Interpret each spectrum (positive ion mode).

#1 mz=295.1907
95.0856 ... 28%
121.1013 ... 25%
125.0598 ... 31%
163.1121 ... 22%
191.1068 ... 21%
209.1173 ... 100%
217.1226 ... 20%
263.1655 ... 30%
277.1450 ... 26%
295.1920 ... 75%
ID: Composition C17H27O4+; not identified further. Confidence 0.97. RT 6.9 min.
Fragment ions: 95.0856 C7H11+; 121.1013 C9H13+; 125.0598 C7H9O2+; 163.1121 C11H15O+; 191.1068 C12H15O2+; 209.1173 C12H17O3+; 217.1226 C14H17O2+; 295.1920 precursor

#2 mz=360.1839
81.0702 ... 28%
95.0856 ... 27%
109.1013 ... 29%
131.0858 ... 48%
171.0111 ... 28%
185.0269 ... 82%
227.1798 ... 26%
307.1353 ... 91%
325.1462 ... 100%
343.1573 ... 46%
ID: C17H30NO5S+; most likely C17H26O5S as [M+NH4]+. No structure assigned. Confidence 0.97. RT 6.9 min.
Fragment ions: 81.0702 C6H9+; 95.0856 C7H11+; 109.1013 C8H13+; 131.0858 C10H11+; 171.0111 C7H7O3S+; 185.0269 C8H9O3S+; 325.1462 C17H25O4S+; 343.1573 C17H27O5S+

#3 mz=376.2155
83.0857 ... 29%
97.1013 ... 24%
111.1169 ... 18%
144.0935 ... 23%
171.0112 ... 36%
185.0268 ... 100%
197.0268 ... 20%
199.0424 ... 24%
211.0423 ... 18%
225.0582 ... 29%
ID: C18H34NO5S+; most likely C18H30O5S as [M+NH4]+. No structure assigned. Confidence 0.94. RT 6.6 min.
Fragment ions: 83.0857 C6H11+; 97.1013 C7H13+; 111.1169 C8H15+; 144.0935 C11H12+•; 171.0112 C7H7O3S+; 185.0268 C8H9O3S+; 197.0268 C9H9O3S+; 199.0424 C9H11O3S+

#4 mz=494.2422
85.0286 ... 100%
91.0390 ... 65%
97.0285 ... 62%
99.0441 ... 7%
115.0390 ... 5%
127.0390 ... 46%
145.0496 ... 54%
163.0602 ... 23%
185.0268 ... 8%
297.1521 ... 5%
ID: C22H40NO9S+; most likely C22H36O9S as [M+NH4]+. No structure assigned. Confidence 0.91. RT 6.4 min.
Structure candidates for C22H36O9S [M+NH4]+, most likely first: O=S(=O)(O)c1ccc(CCCCCCCCCCOC2OC(CO)C(O)C(O)C2O)cc1 (in silico), p=0.10; something else, p=0.90
Fragment ions: 85.0286 C4H5O2+; 91.0390 C3H7O3+; 97.0285 C5H5O2+; 99.0441 C5H7O2+; 115.0390 C5H7O3+; 127.0390 C6H7O3+; 145.0496 C6H9O4+; 163.0602 C6H11O5+; 185.0268 C8H9O3S+; 297.1521 C16H25O3S+

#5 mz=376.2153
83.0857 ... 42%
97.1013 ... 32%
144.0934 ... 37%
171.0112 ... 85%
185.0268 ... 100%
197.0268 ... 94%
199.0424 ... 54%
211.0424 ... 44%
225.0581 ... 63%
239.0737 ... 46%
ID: C18H34NO5S+; most likely C18H30O5S as [M+NH4]+. No structure assigned. Confidence 0.93. RT 6.0 min.
Fragment ions: 83.0857 C6H11+; 97.1013 C7H13+; 144.0934 C11H12+•; 171.0112 C7H7O3S+; 185.0268 C8H9O3S+; 197.0268 C9H9O3S+; 199.0424 C9H11O3S+

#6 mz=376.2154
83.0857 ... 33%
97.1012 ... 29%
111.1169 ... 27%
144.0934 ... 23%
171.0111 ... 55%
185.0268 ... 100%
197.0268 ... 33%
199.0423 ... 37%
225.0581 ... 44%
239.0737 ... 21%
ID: C18H34NO5S+; most likely C18H30O5S as [M+NH4]+. No structure assigned. Confidence 0.94. RT 6.2 min.
Fragment ions: 83.0857 C6H11+; 97.1012 C7H13+; 111.1169 C8H15+; 144.0934 C11H12+•; 171.0111 C7H7O3S+; 185.0268 C8H9O3S+; 197.0268 C9H9O3S+; 199.0423 C9H11O3S+

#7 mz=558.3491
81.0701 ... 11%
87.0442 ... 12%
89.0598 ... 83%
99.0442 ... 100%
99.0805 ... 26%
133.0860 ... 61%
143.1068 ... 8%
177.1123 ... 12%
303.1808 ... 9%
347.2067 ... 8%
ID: C25H52NO12+; most likely C25H48O12 as [M+NH4]+. No structure assigned. Confidence 0.99. RT 6.7 min.
Fragment ions: 81.0701 C6H9+; 87.0442 C4H7O2+; 89.0598 C4H9O2+; 99.0442 C5H7O2+; 99.0805 C6H11O+; 133.0860 C6H13O3+; 143.1068 C8H15O2+; 177.1123 C8H17O4+; 303.1808 C15H27O6+

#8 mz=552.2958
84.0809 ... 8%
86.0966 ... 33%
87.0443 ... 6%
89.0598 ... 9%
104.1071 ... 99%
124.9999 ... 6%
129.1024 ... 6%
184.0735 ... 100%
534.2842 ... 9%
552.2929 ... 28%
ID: Precursor ion composition C32H42NO7+; no structure assigned. RT 6.9 min.
Fragment ions: 84.0809 C5H10N+; 86.0966 C5H12N+; 87.0443 C4H7O2+; 104.1071 C5H14NO+; 184.0735 C9H12O4+•; 534.2842 C32H40NO6+; 552.2929 precursor

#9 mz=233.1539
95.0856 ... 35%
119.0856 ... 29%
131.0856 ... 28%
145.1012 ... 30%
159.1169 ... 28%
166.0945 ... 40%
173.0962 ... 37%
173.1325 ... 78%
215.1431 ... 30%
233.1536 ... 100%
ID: Composition C15H21O2+; not identified further. Confidence 1.00. RT 6.8 min.
Fragment ions: 95.0856 C7H11+; 119.0856 C9H11+; 131.0856 C10H11+; 145.1012 C11H13+; 159.1169 C12H15+; 173.0962 C12H13O+; 173.1325 C13H17+; 215.1431 C15H19O+; 233.1536 precursor

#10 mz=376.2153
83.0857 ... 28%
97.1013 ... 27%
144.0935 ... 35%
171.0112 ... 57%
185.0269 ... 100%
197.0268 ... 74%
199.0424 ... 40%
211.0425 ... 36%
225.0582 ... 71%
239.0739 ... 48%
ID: C18H34NO5S+; most likely C18H30O5S as [M+NH4]+. No structure assigned. Confidence 0.93. RT 6.4 min.
Fragment ions: 83.0857 C6H11+; 97.1013 C7H13+; 144.0935 C11H12+•; 171.0112 C7H7O3S+; 185.0269 C8H9O3S+; 197.0268 C9H9O3S+; 199.0424 C9H11O3S+

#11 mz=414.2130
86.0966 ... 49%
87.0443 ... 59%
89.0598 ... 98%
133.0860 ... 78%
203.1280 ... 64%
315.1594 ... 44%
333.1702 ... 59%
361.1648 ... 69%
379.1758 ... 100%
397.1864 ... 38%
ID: Composition C20H32NO8+; not identified further. Confidence 1.00. RT 6.6 min.
Fragment ions: 87.0443 C4H7O2+; 89.0598 C4H9O2+; 133.0860 C6H13O3+; 203.1280 C10H19O4+; 315.1594 C19H23O4+; 333.1702 C19H25O5+; 361.1648 C20H25O6+; 379.1758 C20H27O7+; 397.1864 C20H29O8+

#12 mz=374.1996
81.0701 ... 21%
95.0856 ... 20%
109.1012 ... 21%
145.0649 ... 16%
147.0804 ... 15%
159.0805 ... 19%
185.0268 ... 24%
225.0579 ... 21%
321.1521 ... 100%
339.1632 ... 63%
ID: C18H32NO5S+; most likely C18H28O5S as [M+NH4]+. No structure assigned. Confidence 0.95. RT 6.2 min.
Fragment ions: 81.0701 C6H9+; 95.0856 C7H11+; 109.1012 C8H13+; 145.0649 C10H9O+; 147.0804 C10H11O+; 159.0805 C11H11O+; 185.0268 C8H9O3S+; 321.1521 C18H25O3S+; 339.1632 C18H27O4S+

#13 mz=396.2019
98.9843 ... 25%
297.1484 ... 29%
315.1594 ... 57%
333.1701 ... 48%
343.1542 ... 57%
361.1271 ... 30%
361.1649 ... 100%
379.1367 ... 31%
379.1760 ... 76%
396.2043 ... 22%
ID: C20H30NO7+; most likely C20H26O7 as [M+NH4]+. No structure assigned. Confidence 0.97. RT 6.2 min.
Fragment ions: 297.1484 C19H21O3+; 315.1594 C19H23O4+; 333.1701 C19H25O5+; 343.1542 C20H23O5+; 361.1649 C20H25O6+; 379.1760 C20H27O7+; 396.2043 precursor

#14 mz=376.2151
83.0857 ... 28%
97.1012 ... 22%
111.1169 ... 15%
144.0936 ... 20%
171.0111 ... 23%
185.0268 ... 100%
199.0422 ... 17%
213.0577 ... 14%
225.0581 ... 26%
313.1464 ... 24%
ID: C18H34NO5S+; most likely C18H30O5S as [M+NH4]+. No structure assigned. Confidence 0.92. RT 6.9 min.
Fragment ions: 83.0857 C6H11+; 97.1012 C7H13+; 111.1169 C8H15+; 144.0936 C11H12+•; 171.0111 C7H7O3S+; 185.0268 C8H9O3S+; 199.0422 C9H11O3S+; 313.1464 C16H25O4S+

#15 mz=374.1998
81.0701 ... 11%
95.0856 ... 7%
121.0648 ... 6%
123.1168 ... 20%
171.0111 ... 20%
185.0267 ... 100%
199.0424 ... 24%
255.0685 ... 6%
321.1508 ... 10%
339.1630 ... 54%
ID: C18H32NO5S+; most likely C18H28O5S as [M+NH4]+. No structure assigned. Confidence 0.94. RT 6.7 min.
Fragment ions: 81.0701 C6H9+; 95.0856 C7H11+; 121.0648 C8H9O+; 123.1168 C9H15+; 171.0111 C7H7O3S+; 185.0267 C8H9O3S+; 199.0424 C9H11O3S+; 339.1630 C18H27O4S+

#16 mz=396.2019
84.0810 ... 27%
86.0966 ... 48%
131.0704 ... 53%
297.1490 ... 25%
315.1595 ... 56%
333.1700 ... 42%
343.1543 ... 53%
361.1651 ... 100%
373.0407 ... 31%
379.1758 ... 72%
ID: Composition C20H30NO7+; not identified further. Confidence 1.00. RT 6.7 min.
Fragment ions: 131.0704 C6H11O3+; 297.1490 C19H21O3+; 315.1595 C19H23O4+; 333.1700 C19H25O5+; 343.1543 C20H23O5+; 361.1651 C20H25O6+; 379.1758 C20H27O7+

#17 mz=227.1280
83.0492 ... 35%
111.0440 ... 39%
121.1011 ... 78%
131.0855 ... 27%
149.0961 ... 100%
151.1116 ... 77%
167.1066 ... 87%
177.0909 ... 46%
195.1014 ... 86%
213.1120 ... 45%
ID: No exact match. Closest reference: Methyl jasmonate, CCC=CCC1C(=O)CCC1CC(=O)OC ([M+H]+ 225.1485), shifted by +1.9793 (+O -CH2). That gives C12H18O4 ([M+H]+). The scaffold is a hypothesis. RT 6.5 min.
Fragment ions: 83.0492 C5H7O+; 111.0440 C6H7O2+; 121.1011 C9H13+; 131.0855 C10H11+; 149.0961 C10H13O+; 151.1116 C10H15O+; 167.1066 C10H15O2+; 177.0909 C11H13O2+; 195.1014 C11H15O3+

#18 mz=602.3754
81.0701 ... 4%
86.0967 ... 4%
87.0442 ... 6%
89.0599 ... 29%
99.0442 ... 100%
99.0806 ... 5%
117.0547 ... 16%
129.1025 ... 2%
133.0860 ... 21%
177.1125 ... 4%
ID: C27H56NO13+; most likely C27H52O13 as [M+NH4]+. No structure assigned. Confidence 0.96. RT 6.9 min.
Fragment ions: 87.0442 C4H7O2+; 89.0599 C4H9O2+; 99.0442 C5H7O2+; 99.0806 C6H11O+; 117.0547 C5H9O3+; 133.0860 C6H13O3+

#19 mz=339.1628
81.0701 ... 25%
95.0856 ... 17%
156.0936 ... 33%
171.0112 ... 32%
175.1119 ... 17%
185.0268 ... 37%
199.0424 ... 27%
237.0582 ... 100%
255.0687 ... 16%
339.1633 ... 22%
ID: Precursor ion composition C18H27O4S+; no structure assigned. RT 6.4 min.
Fragment ions: 81.0701 C6H9+; 95.0856 C7H11+; 156.0936 C12H12+•; 171.0112 C7H7O3S+; 175.1119 C12H15O+; 185.0268 C8H9O3S+; 199.0424 C9H11O3S+; 237.0582 C12H13O3S+; 255.0687 C12H15O4S+; 339.1633 precursor

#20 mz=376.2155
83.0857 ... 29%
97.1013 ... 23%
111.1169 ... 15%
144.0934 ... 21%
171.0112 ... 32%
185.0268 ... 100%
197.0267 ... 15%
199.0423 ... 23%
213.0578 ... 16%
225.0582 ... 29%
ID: C18H34NO5S+; most likely C18H30O5S as [M+NH4]+. No structure assigned. Confidence 0.93. RT 6.8 min.
Fragment ions: 83.0857 C6H11+; 97.1013 C7H13+; 111.1169 C8H15+; 144.0934 C11H12+•; 171.0112 C7H7O3S+; 185.0268 C8H9O3S+; 197.0267 C9H9O3S+; 199.0423 C9H11O3S+

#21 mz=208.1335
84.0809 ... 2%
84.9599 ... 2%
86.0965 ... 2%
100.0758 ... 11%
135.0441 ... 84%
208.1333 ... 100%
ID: Composition C12H18NO2+; not identified further. Confidence 1.00. RT 6.7 min.
Fragment ions: 100.0758 C5H10NO+; 135.0441 C8H7O2+; 208.1333 precursor

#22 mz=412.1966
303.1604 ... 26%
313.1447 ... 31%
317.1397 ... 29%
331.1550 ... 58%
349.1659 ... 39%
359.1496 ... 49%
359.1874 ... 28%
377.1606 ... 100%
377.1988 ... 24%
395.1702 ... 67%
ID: C20H30NO8+; most likely C20H26O8 as [M+NH4]+. No structure assigned. Confidence 0.98. RT 6.2 min.
Fragment ions: 331.1550 C19H23O5+; 349.1659 C19H25O6+; 359.1496 C20H23O6+; 377.1606 C20H25O7+; 395.1702 C20H27O8+

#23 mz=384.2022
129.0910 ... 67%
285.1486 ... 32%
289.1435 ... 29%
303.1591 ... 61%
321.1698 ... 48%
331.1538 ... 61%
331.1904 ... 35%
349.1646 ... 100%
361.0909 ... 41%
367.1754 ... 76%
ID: Composition C19H30NO7+; not identified further. Confidence 1.00. RT 6.7 min.
Fragment ions: 129.0910 C7H13O2+; 285.1486 C18H21O3+; 289.1435 C17H21O4+; 303.1591 C18H23O4+; 321.1698 C18H25O5+; 331.1538 C19H23O5+; 349.1646 C19H25O6+; 367.1754 C19H27O7+

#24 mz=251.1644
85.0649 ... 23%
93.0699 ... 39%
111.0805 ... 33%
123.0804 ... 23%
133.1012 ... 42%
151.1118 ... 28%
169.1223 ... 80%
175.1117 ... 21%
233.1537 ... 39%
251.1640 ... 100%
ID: Composition C15H23O3+; not identified further. Confidence 1.00. RT 6.5 min.
Fragment ions: 85.0649 C5H9O+; 93.0699 C7H9+; 111.0805 C7H11O+; 123.0804 C8H11O+; 133.1012 C10H13+; 151.1118 C10H15O+; 169.1223 C10H17O2+; 175.1117 C12H15O+; 233.1537 C15H21O2+; 251.1640 precursor

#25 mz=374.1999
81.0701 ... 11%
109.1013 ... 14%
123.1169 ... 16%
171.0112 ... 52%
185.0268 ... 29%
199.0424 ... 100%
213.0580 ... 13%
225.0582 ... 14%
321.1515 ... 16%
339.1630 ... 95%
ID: C18H32NO5S+; most likely C18H28O5S as [M+NH4]+. No structure assigned. Confidence 0.96. RT 6.4 min.
Fragment ions: 81.0701 C6H9+; 109.1013 C8H13+; 123.1169 C9H15+; 171.0112 C7H7O3S+; 185.0268 C8H9O3S+; 199.0424 C9H11O3S+; 213.0580 C10H13O3S+; 321.1515 C18H25O3S+; 339.1630 C18H27O4S+

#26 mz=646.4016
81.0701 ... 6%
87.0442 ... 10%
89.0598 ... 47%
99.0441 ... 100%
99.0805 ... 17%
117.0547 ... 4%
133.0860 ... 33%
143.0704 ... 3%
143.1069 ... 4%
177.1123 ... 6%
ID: C29H60NO14+; most likely C29H56O14 as [M+NH4]+. No structure assigned. Likely class: Carboxylic acids and derivatives. Confidence 0.99. RT 6.8 min.
Structure candidates for C29H56O14 [M+NH4]+, most likely first: C#CCOCCOCCOCCOCCOCCOCCOCCOCCOCCOCCOCCOCCOCCO, p=0.21; something else, p=0.79
Fragment ions: 81.0701 C6H9+; 87.0442 C4H7O2+; 89.0598 C4H9O2+; 99.0441 C5H7O2+; 99.0805 C6H11O+; 117.0547 C5H9O3+; 133.0860 C6H13O3+; 143.1069 C8H15O2+; 177.1123 C8H17O4+

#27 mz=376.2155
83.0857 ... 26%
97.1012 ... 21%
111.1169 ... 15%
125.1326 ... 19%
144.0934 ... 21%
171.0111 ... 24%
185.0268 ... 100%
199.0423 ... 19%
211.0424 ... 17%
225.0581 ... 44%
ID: C18H34NO5S+; most likely C18H30O5S as [M+NH4]+. No structure assigned. Confidence 0.94. RT 6.3 min.
Fragment ions: 83.0857 C6H11+; 97.1012 C7H13+; 111.1169 C8H15+; 125.1326 C9H17+; 144.0934 C11H12+•; 171.0111 C7H7O3S+; 185.0268 C8H9O3S+; 199.0423 C9H11O3S+

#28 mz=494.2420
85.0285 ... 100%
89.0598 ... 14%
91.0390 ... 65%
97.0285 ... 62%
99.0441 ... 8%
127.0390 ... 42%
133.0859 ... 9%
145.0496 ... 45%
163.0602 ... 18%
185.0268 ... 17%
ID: C22H40NO9S+; most likely C22H36O9S as [M+NH4]+. No structure assigned. Confidence 0.91. RT 6.3 min.
Structure candidates for C22H36O9S [M+NH4]+, most likely first: O=S(=O)(O)c1ccc(CCCCCCCCCCOC2OC(CO)C(O)C(O)C2O)cc1 (in silico), p=0.10; something else, p=0.90
Fragment ions: 85.0285 C4H5O2+; 89.0598 C4H9O2+; 91.0390 C3H7O3+; 97.0285 C5H5O2+; 99.0441 C5H7O2+; 127.0390 C6H7O3+; 133.0859 C6H13O3+; 145.0496 C6H9O4+; 163.0602 C6H11O5+; 185.0268 C8H9O3S+

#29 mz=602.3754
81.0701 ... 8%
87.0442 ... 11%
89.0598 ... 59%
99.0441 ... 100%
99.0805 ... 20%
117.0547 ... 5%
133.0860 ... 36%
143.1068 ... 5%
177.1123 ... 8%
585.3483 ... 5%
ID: C27H56NO13+; most likely C27H52O13 as [M+NH4]+. No structure assigned. Confidence 1.00. RT 6.8 min.
Fragment ions: 81.0701 C6H9+; 87.0442 C4H7O2+; 89.0598 C4H9O2+; 99.0441 C5H7O2+; 99.0805 C6H11O+; 117.0547 C5H9O3+; 133.0860 C6H13O3+; 143.1068 C8H15O2+; 177.1123 C8H17O4+; 585.3483 C27H53O13+

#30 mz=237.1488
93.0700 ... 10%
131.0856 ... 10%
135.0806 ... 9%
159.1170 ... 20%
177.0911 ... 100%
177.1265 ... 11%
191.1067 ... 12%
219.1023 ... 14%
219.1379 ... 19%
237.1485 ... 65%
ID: Composition C14H21O3+; not identified further. Confidence 1.00. RT 6.7 min.
Fragment ions: 93.0700 C7H9+; 131.0856 C10H11+; 135.0806 C9H11O+; 159.1170 C12H15+; 177.0911 C11H13O2+; 191.1067 C12H15O2+; 219.1379 C14H19O2+; 237.1485 precursor

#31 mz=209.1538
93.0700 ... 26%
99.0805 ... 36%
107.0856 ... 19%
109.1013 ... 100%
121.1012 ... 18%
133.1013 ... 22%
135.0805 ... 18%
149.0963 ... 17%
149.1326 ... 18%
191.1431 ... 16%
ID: C13H21O2+; most likely C13H20O2 as [M+H]+. No structure assigned. Confidence 0.79. RT 6.8 min.
Fragment ions: 93.0700 C7H9+; 99.0805 C6H11O+; 107.0856 C8H11+; 109.1013 C8H13+; 121.1012 C9H13+; 133.1013 C10H13+; 135.0805 C9H11O+; 149.0963 C10H13O+; 149.1326 C11H17+; 191.1431 C13H19O+

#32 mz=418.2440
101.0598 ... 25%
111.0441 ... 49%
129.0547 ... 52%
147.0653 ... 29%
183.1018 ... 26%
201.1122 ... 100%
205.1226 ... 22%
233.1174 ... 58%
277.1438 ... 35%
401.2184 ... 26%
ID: Composition C20H36NO8+; not identified further. Confidence 1.00. RT 6.9 min.
Fragment ions: 101.0598 C5H9O2+; 111.0441 C6H7O2+; 129.0547 C6H9O3+; 147.0653 C6H11O4+; 183.1018 C10H15O3+; 201.1122 C10H17O4+; 205.1226 C13H17O2+; 401.2184 C20H33O8+

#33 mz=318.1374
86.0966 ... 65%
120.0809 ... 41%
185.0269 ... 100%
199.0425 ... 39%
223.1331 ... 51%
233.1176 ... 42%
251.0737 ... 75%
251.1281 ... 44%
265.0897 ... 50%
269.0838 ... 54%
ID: Composition C14H24NO5S+; not identified further. Confidence 1.00. RT 6.7 min.
Fragment ions: 185.0269 C8H9O3S+; 199.0425 C9H11O3S+; 223.1331 C13H19O3+; 233.1176 C14H17O3+; 251.0737 C13H15O3S+; 251.1281 C14H19O4+; 265.0897 C14H17O3S+; 269.0838 C13H17O4S+

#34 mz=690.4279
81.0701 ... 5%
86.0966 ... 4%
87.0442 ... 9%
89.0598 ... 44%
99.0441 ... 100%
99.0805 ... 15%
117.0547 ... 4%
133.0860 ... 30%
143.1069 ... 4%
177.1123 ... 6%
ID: C31H64NO15+; most likely C31H60O15 as [M+NH4]+. No structure assigned. Likely class: Organooxygen compounds. Confidence 0.99. RT 6.9 min.
Structure candidates for C31H60O15 [M+NH4]+, most likely first: C#CCOCCOCCOCCOCCOCCOCCOCCOCCOCCOCCOCCOCCOCCOCCO, p=0.19; C=CC(=O)OCCOCCOCCOCCOCCOCCOCCOCCOCCOCCOCCOCCOCCOCC, p=0.06; something else, p=0.75
Fragment ions: 81.0701 C6H9+; 87.0442 C4H7O2+; 89.0598 C4H9O2+; 99.0441 C5H7O2+; 99.0805 C6H11O+; 133.0860 C6H13O3+; 143.1069 C8H15O2+; 177.1123 C8H17O4+

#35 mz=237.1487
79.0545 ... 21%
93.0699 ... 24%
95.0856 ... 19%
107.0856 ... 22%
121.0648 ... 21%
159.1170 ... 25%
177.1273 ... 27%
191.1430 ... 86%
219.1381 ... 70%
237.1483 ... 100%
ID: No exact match. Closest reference: ilicic acid, C=C(C(=O)O)C1CCC2(C)CCCC(C)(O)C2C1 ([M+H-H2O]+ 235.1693), shifted by +1.9793 (+O -CH2). Ion formula C14H21O3+. Treat the relationship as a lead only. RT 6.4 min.
Fragment ions: 79.0545 C6H7+; 93.0699 C7H9+; 95.0856 C7H11+; 107.0856 C8H11+; 121.0648 C8H9O+; 159.1170 C12H15+; 177.1273 C12H17O+; 191.1430 C13H19O+; 219.1381 C14H19O2+; 237.1483 precursor

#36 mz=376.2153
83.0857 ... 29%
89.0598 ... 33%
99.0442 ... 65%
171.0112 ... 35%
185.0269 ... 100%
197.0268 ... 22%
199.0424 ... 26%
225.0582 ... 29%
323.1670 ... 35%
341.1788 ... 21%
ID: C18H34NO5S+; most likely C18H30O5S as [M+NH4]+. No structure assigned. Confidence 0.90. RT 7.0 min.
Fragment ions: 83.0857 C6H11+; 99.0442 C5H7O2+; 171.0112 C7H7O3S+; 185.0269 C8H9O3S+; 197.0268 C9H9O3S+; 199.0424 C9H11O3S+; 323.1670 C18H27O3S+; 341.1788 C18H29O4S+

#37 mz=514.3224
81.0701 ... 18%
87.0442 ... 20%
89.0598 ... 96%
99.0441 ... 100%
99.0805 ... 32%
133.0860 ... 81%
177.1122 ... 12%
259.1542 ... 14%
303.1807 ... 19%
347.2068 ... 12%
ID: C23H48NO11+; most likely C23H44O11 as [M+NH4]+. No structure assigned. Confidence 0.96. RT 6.5 min.
Fragment ions: 81.0701 C6H9+; 87.0442 C4H7O2+; 89.0598 C4H9O2+; 99.0441 C5H7O2+; 99.0805 C6H11O+; 133.0860 C6H13O3+; 177.1122 C8H17O4+; 259.1542 C13H23O5+

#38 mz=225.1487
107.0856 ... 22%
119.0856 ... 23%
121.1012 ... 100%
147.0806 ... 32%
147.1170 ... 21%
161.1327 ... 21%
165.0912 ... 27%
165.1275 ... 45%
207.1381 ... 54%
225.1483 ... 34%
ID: C13H21O3+; most likely C13H20O3 as [M+H]+. No structure assigned. Confidence 0.90. RT 6.8 min.
Fragment ions: 107.0856 C8H11+; 119.0856 C9H11+; 121.1012 C9H13+; 147.0806 C10H11O+; 147.1170 C11H15+; 161.1327 C12H17+; 165.0912 C10H13O2+; 165.1275 C11H17O+; 207.1381 C13H19O2+; 225.1483 precursor

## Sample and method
Source given for the study: environmental samples
Instrument: Q Exactive
Study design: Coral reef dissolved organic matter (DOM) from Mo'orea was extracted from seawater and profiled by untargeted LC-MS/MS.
Method: Q Exactive LC-MS/MS, PPL extract
Material: seawater DOM (PPL extract)
Setting: coral reef, Mo'orea
Data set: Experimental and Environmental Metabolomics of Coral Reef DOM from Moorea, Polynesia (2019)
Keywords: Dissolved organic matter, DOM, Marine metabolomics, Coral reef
